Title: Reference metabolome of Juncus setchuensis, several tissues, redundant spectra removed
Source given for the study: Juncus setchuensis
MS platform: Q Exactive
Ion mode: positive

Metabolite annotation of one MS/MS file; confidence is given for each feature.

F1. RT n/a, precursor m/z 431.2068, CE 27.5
214.0990 999 <C14H14O2+•>
269.1538 740 <C18H21O2+ loss of C6H10O5>
213.0914 265 <C14H13O2+>
161.0964 105 <C11H13O+>
225.1283 93 <C16H17O+>
197.0967 90 <C14H13O+>
199.0754 83 <C13H11O2+>
251.1439 82 <C18H19O+ loss of C6H12O6>
171.0803 76 <C12H11O+>
147.0809 55 <C10H11O+>
213.1254 52
185.0961 33
241.1584 33
227.1069 32
211.1120 29
159.0808 27
227.1440 24
223.1119 23
215.1029 22
121.0650 20
209.0958 20
81.0707 19
221.0968 19
222.1046 18
69.0344 17
97.0655 17
186.1038 17
236.1205 17
What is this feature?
Best ion formula, uncertain: C24H31O7+. Estimated probability 0.63.

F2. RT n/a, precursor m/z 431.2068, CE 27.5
214.0990 999 <C14H14O2+•>
269.1538 740 <C18H21O2+ loss of C6H10O5>
213.0914 265 <C14H13O2+>
161.0964 105 <C11H13O+>
225.1283 93 <C16H17O+>
197.0967 90 <C14H13O+>
199.0754 83 <C13H11O2+>
251.1439 82 <C18H19O+ loss of C6H12O6>
171.0803 76 <C12H11O+>
147.0809 55 <C10H11O+>
213.1254 52
185.0961 33
241.1584 33
227.1069 32
211.1120 29
159.0808 27
227.1440 24
223.1119 23
215.1029 22
121.0650 20
209.0958 20
81.0707 19
221.0968 19
222.1046 18
69.0344 17
97.0655 17
186.1038 17
236.1205 17
Best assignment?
Best ion formula, uncertain: C24H31O7+. Estimated probability 0.63.

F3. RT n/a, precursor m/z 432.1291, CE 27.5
147.0441 999 <C9H7O2+>
124.0396 343 <C6H6NO2+>
119.0495 218 <C8H7O+>
106.0292 202 <C6H4NO+>
268.0816 193 <C12H14NO6+ loss of C9H8O3>
91.0549 88 <C7H7+>
121.0651 82 <C8H9O+>
250.0716 66 <C12H12NO5+ loss of C9H10O4>
432.1299 58 <C21H22NO9+ precursor>
81.0343 57 <C5H5O+>
123.0446 53 <C7H7O2+>
78.0346 50 <C5H4N+>
109.0288 41 <C6H5O2+>
85.0290 31
414.1184 30
69.0344 29
97.0291 22
127.0392 21
165.0548 18
95.0494 13
148.0475 12
53.0394 11
96.0450 11
70.0660 10
99.0444 10
What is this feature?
C21H22NO9+; most likely C21H21NO9 as [M+H]+. No structure assigned. Estimated probability 0.91.
Structure candidates for C21H21NO9 [M+H]+, most likely first: O=C(C=Cc1ccc(O)cc1)OC1OC(COC(=O)c2cccnc2)C(O)C(O)C1O (in silico) 15% | O=C(C=Cc1ccc(O)cc1)OCC1OC(OC(=O)c2cccnc2)C(O)C(O)C1O (in silico) 4% | none of these 81%
